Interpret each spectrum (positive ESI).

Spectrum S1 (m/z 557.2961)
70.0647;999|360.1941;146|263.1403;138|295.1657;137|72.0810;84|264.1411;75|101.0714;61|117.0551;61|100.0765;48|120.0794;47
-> Likely formula C29H40N4O7 ([M+H]+, ion C29H41N4O7+). Class: Polypeptides. Estimated probability 0.92. tR 12.5 min.
Peak formulas, by exact mass: 70.0647 C4H8N+ | 72.0810 C4H10N+ | 100.0765 C5H10NO+ | 101.0714 C4H9N2O+ | 117.0551 C5H9O3+ | 263.1403 C14H19N2O3+ | 295.1657 C15H23N2O4+

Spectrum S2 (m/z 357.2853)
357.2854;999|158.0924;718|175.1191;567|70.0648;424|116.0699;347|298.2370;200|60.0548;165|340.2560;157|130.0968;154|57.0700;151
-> [M+H]+ of C18H36N4O3. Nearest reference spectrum Arg-C12:0, CCCCCCCCCCCC(=O)NC(CCCNC(=N)N)C(=O)O; the fit is partial, so an isomer is as likely. The spectrum does not place double bonds or branches. tR 12.6 min.
Peak formulas, by exact mass: 57.0700 C4H9+ | 70.0648 C4H8N+ | 116.0699 C5H10NO2+ | 130.0968 C5H12N3O+ | 158.0924 C6H12N3O2+ | 175.1191 C6H15N4O2+ | 298.2370 C17H32NO3+ loss of CH5N3 | 357.2854 C18H37N4O3+ (precursor)

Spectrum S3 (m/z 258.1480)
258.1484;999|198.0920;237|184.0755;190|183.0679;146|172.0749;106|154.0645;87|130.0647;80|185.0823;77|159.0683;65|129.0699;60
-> Ion C16H20NO2+; neutral C16H19NO2, RDBE 8; structure open. tR 12.7 min.
Peak formulas, by exact mass: 129.0699 C10H9+ | 130.0647 C9H8N+ | 154.0645 C11H8N+ | 159.0683 C10H9NO+• | 172.0749 C11H10NO+ loss of C5H10O | 183.0679 C12H9NO+• | 184.0755 C12H10NO+ loss of C4H10O | 198.0920 C13H12NO+ loss of C3H8O | 258.1484 C16H20NO2+ (precursor)

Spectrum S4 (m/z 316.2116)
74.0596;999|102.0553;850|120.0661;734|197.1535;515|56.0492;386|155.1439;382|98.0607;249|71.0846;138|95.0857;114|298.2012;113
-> [M+H]+ of C16H29NO5; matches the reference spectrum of CCCCCCCCCC(=O)CC(=O)NC(CCO)C(=O)O. tR 13.1 min.
Peak formulas, by exact mass: 56.0492 C3H6N+ | 74.0596 C3H8NO+ | 95.0857 C7H11+ | 98.0607 C5H8NO+ | 102.0553 C4H8NO2+ | 120.0661 C4H10NO3+ (piece *NC(CCO)C(=O)O) | 155.1439 C10H19O+ (piece *C(=O)CCCCCCCCC) | 197.1535 C12H21O2+ (piece *C(=O)CC(=O)CCCCCCCCC) | 298.2012 C16H28NO4+ loss of H2O

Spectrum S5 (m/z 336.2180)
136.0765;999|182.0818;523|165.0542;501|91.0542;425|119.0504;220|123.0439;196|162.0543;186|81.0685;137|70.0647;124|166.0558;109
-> Tentative: C10:0 N-Acyl Tyrosine (C19H29NO4, [M+H]+), CCCCCCCCCC(=O)NC(Cc1ccc(O)cc1)C(=O)O, or a close isomer. Compound class: Organic acids and derivatives / Carboxylic acids and derivatives. tR 13.7 min.
Peak formulas, by exact mass: 91.0542 C7H7+ | 123.0439 C7H7O2+ | 136.0765 C8H10NO+ | 165.0542 C9H9O3+ | 182.0818 C9H12NO3+

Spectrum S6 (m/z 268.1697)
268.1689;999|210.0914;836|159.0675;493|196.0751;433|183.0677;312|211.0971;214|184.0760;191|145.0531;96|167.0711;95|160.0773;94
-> Likely formula C18H21NO ([M+H]+, ion C18H22NO+). Estimated probability 0.82. tR 14.4 min.
Structure candidates for C18H21NO [M+H]+, most likely first: 11% CCCCCC=CC=Cc1cc(=O)c2ccccc2[nH]1 (in silico) | 5% CCCCC=C1CC1c1[nH]c2ccccc2c(=O)c1C | 84% other
Peak formulas, by exact mass: 145.0531 C9H7NO+• | 159.0675 C10H9NO+• | 183.0677 C12H9NO+• | 184.0760 C12H10NO+ loss of C6H12 | 196.0751 C13H10NO+ loss of C5H12 | 210.0914 C14H12NO+ loss of C4H10 | 268.1689 C18H22NO+ (precursor)

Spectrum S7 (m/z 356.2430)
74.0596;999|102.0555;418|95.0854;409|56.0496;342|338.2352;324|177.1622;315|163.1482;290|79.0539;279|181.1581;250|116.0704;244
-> The ion is C19H34NO5+. Estimated probability 1.00. tR 14.9 min.
Peak formulas, by exact mass: 56.0496 C3H6N+ | 74.0596 C3H8NO+ | 79.0539 C6H7+ | 95.0854 C7H11+ | 102.0555 C4H8NO2+ | 116.0704 C5H10NO2+ | 163.1482 C12H19+ | 181.1581 C12H21O+

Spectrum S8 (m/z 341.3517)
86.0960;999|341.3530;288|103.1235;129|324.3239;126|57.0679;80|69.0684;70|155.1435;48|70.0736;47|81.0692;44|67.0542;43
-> Likely formula C21H44N2O ([M+H]+, ion C21H45N2O+). Estimated probability 0.92. tR 15.7 min.
Structure candidates for C21H44N2O [M+H]+, most likely first: 11% N-(5-aminopentyl)hexadecanamide, CCCCCCCCCCCCCCCC(=O)NCCCCCN (in silico) | 89% other
Peak formulas, by exact mass: 67.0542 C5H7+ | 81.0692 C6H9+ | 86.0960 C5H12N+ | 103.1235 C5H15N2+ | 155.1435 C10H19O+ | 341.3530 C21H45N2O+ (precursor)

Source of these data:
Organism or sample type: Pseudomonas aeruginosa
Instrument: timsTOF Pro
Preparation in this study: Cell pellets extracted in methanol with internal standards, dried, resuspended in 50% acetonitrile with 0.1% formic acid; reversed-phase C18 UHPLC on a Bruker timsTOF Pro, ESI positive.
This injection: strain: isolate ESP088; material: bacterial cell pellet; time: grown to OD600 about 2; method: reversed-phase C18 LC-MS, ESI positive, timsTOF Pro; medium: LB medium; extract: methanol
Dataset: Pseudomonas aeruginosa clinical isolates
